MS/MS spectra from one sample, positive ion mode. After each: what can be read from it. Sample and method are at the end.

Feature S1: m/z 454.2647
- 55.0545 = 85 (C4H7+)
- 57.0337 = 131 (C3H5O+)
- 69.0699 = 113 (C5H9+)
- 71.0491 = 825 (C4H7O+)
- 75.0439 = 48 (C3H7O2+)
- 83.0490 = 114 (C5H7O+)
- 85.0283 = 1000 (C4H5O2+)
- 97.0282 = 45 (C5H5O2+)
- 100.1116 = 50
- 111.0439 = 61 (C6H7O2+)
- 129.0544 = 236 (C6H9O3+)
- 147.0651 = 122 (C6H11O4+)
Result: C20H40NO10+; most likely C20H36O10 as [M+NH4]+. No structure assigned. (p = 0.99). CE 27.5.
Candidates for C20H36O10 [M+NH4]+, with the chance of each: C=CC(CCCCC)OC1OC(COC2OC(C)C(O)C(O)C2O)C(O)C(O)C1O, p=0.10; not listed, p=0.90

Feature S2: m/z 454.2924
- 55.0545 = 81 (C4H7+)
- 57.0337 = 189 (C3H5O+)
- 57.0701 = 536 (C4H9+)
- 67.0543 = 86 (C5H7+)
- 69.0698 = 109 (C5H9+)
- 71.0855 = 338 (C5H11+)
- 81.0698 = 127 (C6H9+)
- 83.0853 = 95 (C6H11+)
- 85.1010 = 149 (C6H13+)
- 95.0853 = 158 (C7H11+)
- 109.1011 = 75 (C8H13+)
- 313.2732 = 1000 (C19H37O3+)
- 314.2769 = 60
Result: Lipid: LPE 16:0 (C21H44NO7P, [M+H]+). CE 27.5.

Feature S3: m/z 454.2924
- 57.0336 = 41 (C3H5O+)
- 57.0701 = 490 (C4H9+)
- 62.0601 = 235 (C2H8NO+)
- 67.0543 = 78 (C5H7+)
- 71.0855 = 350 (C5H11+)
- 81.0697 = 98 (C6H9+)
- 83.0854 = 41 (C6H11+)
- 85.1009 = 75 (C6H13+)
- 92.1092 = 100
- 95.0851 = 64 (C7H11+)
- 98.9839 = 98 (H4O4P+)
- 109.1013 = 42 (C8H13+)
- 155.0105 = 47 (C3H8O5P+)
- 202.8133 = 40
- 282.2790 = 193 (C18H36NO+)
- 313.2731 = 1000 (C19H37O3+)
- 314.2782 = 43
- 393.2404 = 86 (C19H38O6P+)
Result: Lipid: LPE 16:0 (C21H44NO7P, [M+H]+). CE 27.5.

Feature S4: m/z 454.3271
- 55.0545 = 378 (C4H7+)
- 69.0697 = 79 (C5H9+)
- 70.0650 = 80 (C4H8N+)
- 81.0696 = 84 (C6H9+)
- 82.0648 = 90 (C5H8N+)
- 83.0489 = 62 (C5H7O+)
- 83.0854 = 333 (C6H11+)
- 100.0755 = 123 (C5H10NO+)
- 100.1118 = 966 (C6H14N+)
- 111.0439 = 211 (C6H7O2+)
- 112.0757 = 58 (C6H10NO+)
- 128.0706 = 145 (C6H10NO2+)
- 182.1538 = 585 (C11H20NO+)
- 209.1649 = 233 (C12H21N2O+)
- 210.1485 = 614 (C12H20NO2+)
- 228.1589 = 81 (C12H22NO3+)
- 436.3179 = 158 (C24H42N3O4+)
- 454.3265 = 1000 (precursor)
Result: C24H44N3O5+; most likely C24H43N3O5 as [M+H]+. No structure assigned. (p = 0.78). CE 27.5.

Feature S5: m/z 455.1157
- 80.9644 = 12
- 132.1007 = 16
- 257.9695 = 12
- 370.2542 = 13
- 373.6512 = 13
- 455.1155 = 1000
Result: No annotation. CE 27.5.

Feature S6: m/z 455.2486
- 55.0545 = 147 (C4H7+)
- 57.0337 = 122 (C3H5O+)
- 69.0335 = 49 (C4H5O+)
- 69.0699 = 1000 (C5H9+)
- 71.0491 = 556 (C4H7O+)
- 73.0282 = 43 (C3H5O2+)
- 75.0439 = 79 (C3H7O2+)
- 83.0489 = 139 (C5H7O+)
- 85.0282 = 936 (C4H5O2+)
- 97.0283 = 59 (C5H5O2+)
- 111.0438 = 73 (C6H7O2+)
- 111.1166 = 302 (C8H15+)
- 127.0387 = 42 (C6H7O3+)
- 129.0543 = 175 (C6H9O3+)
- 129.1271 = 246 (C8H17O+)
- 147.0650 = 91 (C6H11O4+)
- 147.1378 = 68 (C8H19O2+)
Result: The ion is C20H39O11+. Likely class: Fatty Acyls. (p = 1.00). CE 27.5.

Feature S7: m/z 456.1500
- 55.0546 = 371 (C4H7+)
- 83.0490 = 449 (C5H7O+)
- 95.0490 = 94 (C6H7O+)
- 105.0334 = 1000 (C7H5O+)
- 321.0599 = 56 (C15H13O8+)
Result: C20H26NO11+ fits the precursor and fragments; [M+NH4]+ of C20H22O11. Structure not assigned. CE 27.5.

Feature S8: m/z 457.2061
- 69.0335 = 94 (C4H5O+)
- 79.0542 = 41 (C6H7+)
- 81.0698 = 93 (C6H9+)
- 85.0282 = 51 (C4H5O2+)
- 91.0540 = 53 (C7H7+)
- 97.0282 = 48 (C5H5O2+)
- 105.0698 = 74 (C8H9+)
- 107.0854 = 215 (C8H11+)
- 109.0646 = 72 (C7H9O+)
- 109.1011 = 74 (C8H13+)
- 121.1010 = 146 (C9H13+)
- 122.0724 = 60
- 133.1010 = 1000 (C10H13+)
- 135.0803 = 134 (C9H11O+)
- 137.0959 = 572 (C9H13O+)
- 149.1324 = 129 (C11H17+)
- 173.1325 = 47 (C13H17+)
- 191.1425 = 199 (C13H19O+)
Result: The ion is C22H33O10+. Likely class: Fatty Acyls. (p = 0.98). CE 27.5.

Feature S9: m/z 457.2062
- 69.0335 = 62 (C4H5O+)
- 79.0541 = 55 (C6H7+)
- 81.0697 = 74 (C6H9+)
- 91.0540 = 57 (C7H7+)
- 93.0696 = 43 (C7H9+)
- 105.0697 = 78 (C8H9+)
- 107.0853 = 230 (C8H11+)
- 109.0647 = 50 (C7H9O+)
- 109.1011 = 79 (C8H13+)
- 121.1009 = 160 (C9H13+)
- 122.0723 = 62
- 133.1009 = 1000 (C10H13+)
- 135.0800 = 100 (C9H11O+)
- 137.0959 = 564 (C9H13O+)
- 149.1322 = 91 (C11H17+)
- 173.1321 = 51 (C13H17+)
- 191.1426 = 274 (C13H19O+)
Result: The ion is C22H33O10+. Likely class: Fatty Acyls. (p = 0.98). CE 27.5.

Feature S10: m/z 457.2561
- 60.9256 = 13
- 81.0698 = 15 (C6H9+)
- 145.0330 = 15
- 205.0840 = 125 (C10H14NaO3+)
- 275.1615 = 31 (C15H24NaO3+)
- 293.1715 = 20 (C15H26NaO4+)
- 457.2550 = 1000 (precursor)
Result: The ion is C25H38NaO6+. (p = 0.95). CE 27.5.

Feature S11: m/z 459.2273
- 91.0540 = 187 (C7H7+)
- 117.0696 = 172 (C9H9+)
- 119.0490 = 1000 (C8H7O+)
- 194.1175 = 99 (C11H16NO2+)
- 238.1228 = 63 (C16H16NO+)
Result: The ion is C28H31N2O4+. Likely class: Carboxylic acids and derivatives. (p = 1.00). CE 27.5.

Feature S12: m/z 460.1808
- 53.0389 = 127 (C4H5+)
- 55.0182 = 148 (C3H3O+)
- 69.0335 = 443 (C4H5O+)
- 81.0334 = 463 (C5H5O+)
- 85.0283 = 1000 (C4H5O2+)
- 87.0075 = 514 (C3H3O3+)
- 97.0282 = 399 (C5H5O2+)
- 99.0439 = 185 (C5H7O2+)
- 105.0181 = 238 (C3H5O4+)
- 105.0332 = 120 (C7H5O+)
- 107.0490 = 117 (C7H7O+)
- 109.0283 = 401 (C6H5O2+)
- 127.0387 = 499 (C6H7O3+)
- 145.0495 = 210 (C6H9O4+)
- 154.0622 = 513 (C8H10O3+•)
- 159.0286 = 200 (C6H7O5+)
- 163.0751 = 349 (C10H11O2+)
- 195.1013 = 694 (C11H15O3+)
Result: C20H30NO11+; most likely C20H26O11 as [M+NH4]+. No structure assigned. (p = 1.00). CE 27.5.
Candidates for C20H26O11 [M+NH4]+, with the chance of each: C=CCc1cc(OC)c(OC2OC(COC(=O)CC(=O)O)C(O)C(O)C2O)c(OC)c1 (in silico), p=0.11; not listed, p=0.89

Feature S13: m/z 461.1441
- 107.0490 = 1000 (C7H7O+)
- 277.0855 = 41 (C18H13O3+)
- 305.0802 = 54
- 323.0912 = 44 (C19H15O5+)
- 341.1014 = 65 (C19H17O6+)
- 365.1012 = 41 (C21H17O6+)
Result: The ion is C23H25O10+. (p = 0.96). CE 27.5.

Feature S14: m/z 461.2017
- 67.0543 = 278 (C5H7+)
- 69.0334 = 206 (C4H5O+)
- 81.0333 = 119 (C5H5O+)
- 85.0282 = 470 (C4H5O2+)
- 97.0283 = 161 (C5H5O2+)
- 99.0439 = 408 (C5H7O2+)
- 103.0387 = 582 (C4H7O3+)
- 107.0489 = 218 (C7H7O+)
- 109.0285 = 137 (C6H5O2+)
- 109.1010 = 551 (C8H13+)
- 122.0724 = 113 (C8H10O+•)
- 127.0387 = 631 (C6H7O3+)
- 137.0959 = 1000 (C9H13O+)
- 145.0493 = 241 (C6H9O4+)
- 151.0388 = 426 (C8H7O3+)
- 152.0422 = 168
- 155.1063 = 495 (C9H15O2+)
- 163.0597 = 190 (C6H11O5+)
Result: Ion C21H33O11+; neutral C21H32O11, RDBE 6; structure open. CE 27.5.

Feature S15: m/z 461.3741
- 55.0544 = 94 (C4H7+)
- 67.0543 = 405 (C5H7+)
- 69.0697 = 125 (C5H9+)
- 79.0540 = 50 (C6H7+)
- 81.0698 = 547 (C6H9+)
- 83.0853 = 93 (C6H11+)
- 89.0595 = 42
- 93.0696 = 171 (C7H9+)
- 95.0853 = 649 (C7H11+)
- 107.0855 = 102 (C8H11+)
- 109.1012 = 197 (C8H13+)
- 119.0853 = 86 (C9H11+)
- 121.1010 = 106 (C9H13+)
- 149.1320 = 111 (C11H17+)
- 151.1478 = 103 (C11H19+)
- 334.3092 = 460 (C22H40NO+)
- 443.3609 = 100 (C28H47N2O2+)
- 461.3734 = 1000 (precursor)
Result: The ion is C28H49N2O3+. (p = 0.99). CE 27.5.

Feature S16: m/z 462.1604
- 69.0335 = 85 (C4H5O+)
- 70.0651 = 60
- 81.0334 = 67 (C5H5O+)
- 85.0283 = 157 (C4H5O2+)
- 87.0075 = 61 (C3H3O3+)
- 97.0282 = 85 (C5H5O2+)
- 109.0281 = 61 (C6H5O2+)
- 127.0385 = 68 (C6H7O3+)
- 140.0466 = 361 (C7H8O3+•)
- 155.0700 = 490 (C8H11O3+)
- 173.0810 = 62 (C8H13O4+)
- 197.0806 = 1000 (C10H13O4+)
- 247.1333 = 48 (C15H19O3+)
Result: The ion is C19H28NO12+. Likely class: Organooxygen compounds. (p = 1.00). CE 27.5.

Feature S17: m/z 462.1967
- 55.0182 = 85 (C3H3O+)
- 69.0335 = 359 (C4H5O+)
- 81.0334 = 270 (C5H5O+)
- 85.0283 = 833 (C4H5O2+)
- 87.0076 = 345 (C3H3O3+)
- 97.0282 = 215 (C5H5O2+)
- 99.0439 = 122 (C5H7O2+)
- 105.0181 = 225 (C3H5O4+)
- 109.0284 = 220 (C6H5O2+)
- 127.0389 = 312 (C6H7O3+)
- 145.0496 = 89 (C6H9O4+)
- 151.0752 = 1000 (C9H11O2+)
- 159.0286 = 84 (C6H7O5+)
- 165.0905 = 92 (C10H13O2+)
- 179.1064 = 485 (C11H15O2+)
- 197.1170 = 347 (C11H17O3+)
- 287.1268 = 112 (C17H19O4+)
- 305.1378 = 98 (C17H21O5+)
Result: C20H32NO11+; most likely C20H28O11 as [M+NH4]+. No structure assigned. (p = 0.98). CE 27.5.

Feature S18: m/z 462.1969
- 69.0335 = 90 (C4H5O+)
- 70.0651 = 85
- 81.0333 = 70 (C5H5O+)
- 85.0282 = 197 (C4H5O2+)
- 87.0076 = 71 (C3H3O3+)
- 91.0538 = 52 (C7H7+)
- 93.0697 = 97 (C7H9+)
- 97.0282 = 76 (C5H5O2+)
- 105.0695 = 65 (C8H9+)
- 107.0853 = 289 (C8H11+)
- 109.0283 = 80 (C6H5O2+)
- 127.0386 = 121 (C6H7O3+)
- 133.1009 = 286 (C10H13+)
- 135.1165 = 251 (C10H15+)
- 161.0958 = 156 (C11H13O+)
- 179.1063 = 466 (C11H15O2+)
- 197.1169 = 1000 (C11H17O3+)
- 445.1690 = 49 (C20H29O11+)
Result: The ion is C20H32NO11+. (p = 1.00). CE 27.5.

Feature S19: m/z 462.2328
- 69.0335 = 231 (C4H5O+)
- 70.0650 = 187
- 85.0282 = 369 (C4H5O2+)
- 91.0539 = 179 (C7H7+)
- 93.0697 = 189 (C7H9+)
- 95.0491 = 169 (C6H7O+)
- 105.0697 = 250 (C8H9+)
- 119.0854 = 413 (C9H11+)
- 131.0854 = 241 (C10H11+)
- 135.0801 = 214 (C9H11O+)
- 145.1014 = 168 (C11H13+)
- 149.0959 = 221 (C10H13O+)
- 175.0755 = 180 (C11H11O2+)
- 187.1117 = 165 (C13H15O+)
- 199.1115 = 341 (C14H15O+)
- 217.1218 = 186 (C14H17O2+)
- 247.1322 = 615 (C15H19O3+)
- 265.1429 = 1000 (C15H21O4+)
Result: C21H36NO10+; most likely C21H32O10 as [M+NH4]+. No structure assigned. (p = 0.99). CE 27.5.
Candidates for C21H32O10 [M+NH4]+, with the chance of each: dihydrophaseic acid 4-O-glucoside, CC(C=CC1(O)C2(C)COC1(C)CC(OC1OC(CO)C(O)C(O)C1O)C2)=CC(=O)O, p=0.35; CC1C2(OC3OC(CO)C(O)C(O)C3O)CC34CC(=O)OC3(CC(O)C4C)C1(C)CO2, p=0.17; CC1C(=O)CC23CC(=O)OC2(CC(O)C3C)C1(C)COC1OC(CO)C(O)C(O)C1O, p=0.05; not listed, p=0.43

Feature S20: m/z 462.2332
- 69.0335 = 153 (C4H5O+)
- 85.0283 = 147 (C4H5O2+)
- 93.0697 = 135 (C7H9+)
- 95.0489 = 179 (C6H7O+)
- 105.0697 = 228 (C8H9+)
- 119.0854 = 263 (C9H11+)
- 121.0644 = 141 (C8H9O+)
- 131.0854 = 147 (C10H11+)
- 135.0801 = 251 (C9H11O+)
- 147.0803 = 135 (C10H11O+)
- 159.0802 = 135 (C11H11O+)
- 159.1165 = 142 (C12H15+)
- 161.0958 = 143 (C11H13O+)
- 175.0751 = 209 (C11H11O2+)
- 187.1113 = 127 (C13H15O+)
- 203.1062 = 135 (C13H15O2+)
- 247.1321 = 234 (C15H19O3+)
- 265.1428 = 1000 (C15H21O4+)
Result: C21H36NO10+; most likely C21H32O10 as [M+NH4]+. No structure assigned. (p = 0.94). CE 27.5.
Candidates for C21H32O10 [M+NH4]+, with the chance of each: dihydrophaseic acid 4-O-glucoside, CC(C=CC1(O)C2(C)COC1(C)CC(OC1OC(CO)C(O)C(O)C1O)C2)=CC(=O)O, p=0.26; CC1C2(OC3OC(CO)C(O)C(O)C3O)CC34CC(=O)OC3(CC(O)C4C)C1(C)CO2, p=0.05; not listed, p=0.69

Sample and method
Organism listed for the study: Glycine max
MS platform: Q Exactive
Dataset: Reference metabolome of Glycine max, several tissues, redundant spectra removed
